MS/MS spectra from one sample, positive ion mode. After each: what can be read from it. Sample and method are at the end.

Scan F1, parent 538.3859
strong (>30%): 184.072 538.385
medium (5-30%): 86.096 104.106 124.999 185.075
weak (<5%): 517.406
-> Fragments are those of a lysophosphatidylcholine. Mass fits LPC 19:0, C27H56NO7P, as [M+H]+. It comes off at 12.5 min.
Annotated peaks: 538.385 C27H57NO7P+ (precursor) | 184.072 C5H15NO4P+ | 124.999 C2H6O4P+ | 104.106 C5H14NO+ | 86.096 C5H12N+

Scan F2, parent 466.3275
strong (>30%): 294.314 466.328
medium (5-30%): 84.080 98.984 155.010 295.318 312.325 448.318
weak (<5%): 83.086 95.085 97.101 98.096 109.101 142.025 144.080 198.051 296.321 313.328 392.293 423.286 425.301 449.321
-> Likely formula C23H48NO6P ([M+H]+, ion C23H49NO6P+). Class: Glycerophospholipids. It comes off at 12.5 min.
Candidates for C23H48NO6P [M+H]+, with the chance of each: 9% CCCCCCCCC=CCCCCCCCCNCCOP(=O)(O)OCC(O)CO (in silico) | 91% not listed
Annotated peaks: 466.328 C23H49NO6P+ (precursor) | 448.318 C23H47NO5P+ | 423.286 C21H44O6P+ | 312.325 C20H42NO+ | 294.314 C20H40N+ | 198.051 C5H13NO5P+ | 155.010 C3H8O5P+ | 144.080 C10H10N+ | 98.984 H4O4P+ | 84.080 C5H10N+

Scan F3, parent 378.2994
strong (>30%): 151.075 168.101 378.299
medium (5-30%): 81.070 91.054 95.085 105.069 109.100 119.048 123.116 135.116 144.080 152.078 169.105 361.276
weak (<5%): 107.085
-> Composition C23H40NO3+; not identified further. Class: Phenols. It comes off at 12.4 min.
Annotated peaks: 378.299 C23H40NO3+ (precursor) | 168.101 C9H14NO2+ | 151.075 C9H11O2+ | 144.080 C10H10N+ | 135.116 C10H15+ | 123.116 C9H15+ | 119.048 C8H7O+ | 109.100 C8H13+ | 107.085 C8H11+ | 105.069 C8H9+ | 95.085 C7H11+ | 91.054 C7H7+ | 81.070 C6H9+

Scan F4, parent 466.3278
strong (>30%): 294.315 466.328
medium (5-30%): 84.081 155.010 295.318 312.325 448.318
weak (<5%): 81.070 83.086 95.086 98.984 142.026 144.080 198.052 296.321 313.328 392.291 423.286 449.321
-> Likely formula C23H48NO6P ([M+H]+, ion C23H49NO6P+). Class: Glycerophospholipids. It comes off at 12.5 min.
Candidates for C23H48NO6P [M+H]+, with the chance of each: 9% CCCCCCCCC=CCCCCCCCCNCCOP(=O)(O)OCC(O)CO (in silico) | 91% not listed
Annotated peaks: 466.328 C23H49NO6P+ (precursor) | 448.318 C23H47NO5P+ | 423.286 C21H44O6P+ | 312.325 C20H42NO+ | 294.315 C20H40N+ | 198.052 C5H13NO5P+ | 155.010 C3H8O5P+ | 98.984 H4O4P+ | 84.081 C5H10N+

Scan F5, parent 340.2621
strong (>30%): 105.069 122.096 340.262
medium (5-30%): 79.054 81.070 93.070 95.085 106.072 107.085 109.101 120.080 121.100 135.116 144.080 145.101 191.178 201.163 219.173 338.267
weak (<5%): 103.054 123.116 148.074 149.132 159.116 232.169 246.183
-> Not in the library, but it fragments like FA 18:3 amide of phenethylamine offset by -42.0470 = -C3H6. Formula C23H33NO, [M+H]+. Reads as C3H6 fewer (shorter chain). The scaffold is a hypothesis. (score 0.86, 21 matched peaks). It comes off at 12.4 min.
Annotated peaks: 340.262 C23H34NO+ (precursor) | 246.183 C16H24NO+ | 232.169 C15H22NO+ | 219.173 C15H23O+ | 201.163 C15H21+ | 159.116 C12H15+ | 149.132 C11H17+ | 145.101 C11H13+ | 135.116 C10H15+ | 123.116 C9H15+ | 122.096 C8H12N+ | 121.100 C9H13+ | 120.080 C8H10N+ | 109.101 C8H13+ | 107.085 C8H11+ | 105.069 C8H9+ | 103.054 C8H7+ | 95.085 C7H11+ | 93.070 C7H9+ | 81.070 C6H9+ | 79.054 C6H7+

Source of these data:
Species: Callyspongia (sponge)
Setting: Solomon Islands
Method: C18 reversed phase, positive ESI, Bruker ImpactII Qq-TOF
Extract: dichloromethane-methanol (1:1)
Material: frozen sponge tissue
Data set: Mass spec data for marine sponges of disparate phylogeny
